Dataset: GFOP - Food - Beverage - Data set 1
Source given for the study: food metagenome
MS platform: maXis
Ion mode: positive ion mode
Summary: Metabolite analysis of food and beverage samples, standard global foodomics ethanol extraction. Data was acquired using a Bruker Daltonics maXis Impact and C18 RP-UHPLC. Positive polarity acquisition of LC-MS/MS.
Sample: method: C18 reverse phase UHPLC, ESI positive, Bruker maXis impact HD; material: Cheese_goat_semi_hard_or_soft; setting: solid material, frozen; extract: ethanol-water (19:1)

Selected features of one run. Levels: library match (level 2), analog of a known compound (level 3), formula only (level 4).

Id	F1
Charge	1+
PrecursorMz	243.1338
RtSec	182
84.045;48 <C4H6NO+ loss of C7H13NO3>
84.081;4
86.097;100 <C5H12N+ loss of C6H7NO4>
87.100;4
130.050;7 <C5H8NO3+ loss of C6H11NO>
132.081;4 <C9H10N+ loss of C2H9NO4>
132.104;16
133.106;4
136.073;7
197.127;3
Annotation: The ion is C11H19N2O4+.

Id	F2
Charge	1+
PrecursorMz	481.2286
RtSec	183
86.097;25 <C5H12N+>
129.102;5 <C6H13N2O+>
130.048;4
136.076;94 <C8H10NO+>
137.080;9
148.060;24 <C5H10NO4+>
193.097;100 <C10H13N2O2+>
194.101;13
221.092;34 <C11H13N2O3+>
222.096;4
249.159;6 <C14H21N2O2+>
261.144;39 <C11H21N2O5+>
262.150;5
334.176;3
Annotation: Likely formula C22H32N4O8 ([M+H]+, ion C22H33N4O8+). Class: Polypeptides.
Candidates for C22H32N4O8 [M+H]+, with the chance of each: CC(C)CC(NC(=O)C(Cc1ccc(O)cc1)NC(=O)CN)C(=O)NC(CCC(=O)O)C(=O)O (in silico), p=0.19 | CCC(C)C(NC(=O)C(Cc1ccc(O)cc1)NC(=O)CN)C(=O)NC(CCC(=O)O)C(=O)O (in silico), p=0.03 | other, p=0.78

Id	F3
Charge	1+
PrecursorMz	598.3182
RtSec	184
70.066;8 <C4H8N+>
133.061;4
155.082;4 <C7H11N2O2+>
159.076;5 <C6H11N2O3+>
183.149;49 <C10H19N2O+>
184.152;6
213.087;8 <C9H13N2O4+>
230.113;100 <C9H16N3O4+>
231.116;12
240.170;7 <C12H22N3O2+>
256.129;39 <C11H18N3O4+>
257.132;5
341.218;41
342.221;8
369.213;15
370.216;3
598.318;13 <C26H44N7O9+ precursor>
Annotation: Likely formula C26H43N7O9 ([M+H]+, ion C26H44N7O9+).
Candidates for C26H43N7O9 [M+H]+, with the chance of each: CCC(C)C(NC(=O)C1CCCN1C(=O)CNC(=O)C(N)C(C)O)C(=O)N1CCCC1C(=O)NC(CC(N)=O)C(=O)O (in silico), p=0.15 | other, p=0.85

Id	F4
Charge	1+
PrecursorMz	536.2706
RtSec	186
86.098;28 <C5H12N+>
101.071;15 <C4H9N2O+>
120.081;89 <C8H10N+>
129.101;10
130.050;15 <C5H8NO3+>
136.075;35 <C8H10NO+>
147.113;19 <C6H15N2O2+>
148.059;14
165.102;35 <C9H13N2O+>
233.166;44 <C14H21N2O+>
234.170;14
241.082;40 <C10H13N2O5+>
258.108;100 <C10H16N3O5+>
259.093;82 <C10H15N2O6+>
260.095;11
261.161;20 <C15H21N2O2+>
276.124;51
310.177;16 <C15H24N3O4+>
389.217;13 <C19H33O8+ loss of C6H5N5>
406.160;15 <C19H24N3O7+ loss of C6H14N2O>
423.187;18 <C19H27N4O7+ loss of C6H11NO>
534.293;32
Annotation: Likely formula C25H37N5O8 ([M+H]+, ion C25H38N5O8+).

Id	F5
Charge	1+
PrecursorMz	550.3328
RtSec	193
115.086;3 <C5H11N2O+>
136.076;22 <C8H10NO+>
185.102;7
193.096;11 <C8H11N5O+•>
197.127;3
217.116;4
221.090;3
239.150;41
240.151;6
256.177;13 <C11H22N5O2+>
263.137;4
274.186;6 <C11H24N5O3+>
275.151;6
295.163;11 <C10H23N4O6+>
321.155;4 <C15H21N4O4+>
434.240;12 <C21H32N5O5+ loss of C5H12N2O>
435.242;4
437.249;23 <C20H33N6O5+ loss of C6H11NO>
438.252;4
466.275;3
494.268;4
550.333;100 <C26H44N7O6+ precursor>
Annotation: Likely formula C26H43N7O6 ([M+H]+, ion C26H44N7O6+).
Candidates for C26H43N7O6 [M+H]+, with the chance of each: CC(C)CC(NC(=O)C(Cc1ccc(O)cc1)NC(=O)C(CCCN=C(N)N)NC(=O)C(N)C(C)C)C(=O)O, p=0.25 | CCC(C)C(NC(=O)C(Cc1ccc(O)cc1)NC(=O)C(CCCNC(=N)N)NC(=O)C(N)C(C)C)C(=O)O (in silico), p=0.09 | other, p=0.66

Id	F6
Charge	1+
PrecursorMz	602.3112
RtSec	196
86.097;24 <C5H12N+>
147.076;15
183.113;24 <C9H15N2O2+>
183.149;19
200.138;25
211.107;28 <C8H13N5O2+•>
216.097;18 <C6H12N6O3+•>
226.081;23
228.134;100
229.119;15
244.092;58
246.145;26 <C10H20N3O4+>
294.144;25 <C14H20N3O4+>
340.149;31
357.176;52
357.211;14
359.118;29 <C8H19N6O10+>
375.183;15 <C10H27N6O9+>
455.176;20 <C19H27N4O9+ loss of C6H17N3O>
471.219;20 <C19H31N6O8+ loss of C6H13NO2>
472.203;39 <C19H30N5O9+ loss of C6H14N2O>
602.307;18
Annotation: Likely formula C25H43N7O10 ([M+H]+, ion C25H44N7O10+).

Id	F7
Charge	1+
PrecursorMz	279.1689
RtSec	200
69.070;6 <C5H9+>
70.066;3 <C4H8N+>
84.081;3 <C5H10N+ loss of C10H13NO3>
86.096;100 <C5H12N+ loss of C10H11NO3>
87.099;6
103.053;4
120.080;57
121.084;6
130.064;5
131.049;4
146.060;4
166.086;18 <C9H12NO2+ loss of C6H11NO>
188.069;3
Annotation: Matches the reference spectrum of H-Leu-Phe-OH. Formula C15H22N2O3, ion [M+H]+, structure CC(C)CC(N)C(=O)NC(Cc1ccccc1)C(=O)O. Isomers are not excluded.

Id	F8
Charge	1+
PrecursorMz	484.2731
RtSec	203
70.066;14 <C4H8N+>
116.070;5 <C5H10NO2+>
127.087;6 <C6H11N2O+>
131.081;4
155.080;19 <C5H9N5O+•>
159.076;13
183.148;100
184.152;10
211.143;11
217.117;7
226.116;4
228.133;3
238.117;4
240.169;12
256.128;43
257.130;7
268.163;4
341.216;34
342.217;8
369.212;9 <C17H29N4O5+ loss of C5H9NO2>
Annotation: Likely formula C22H37N5O7 ([M+H]+, ion C22H38N5O7+). Class: Polypeptides.
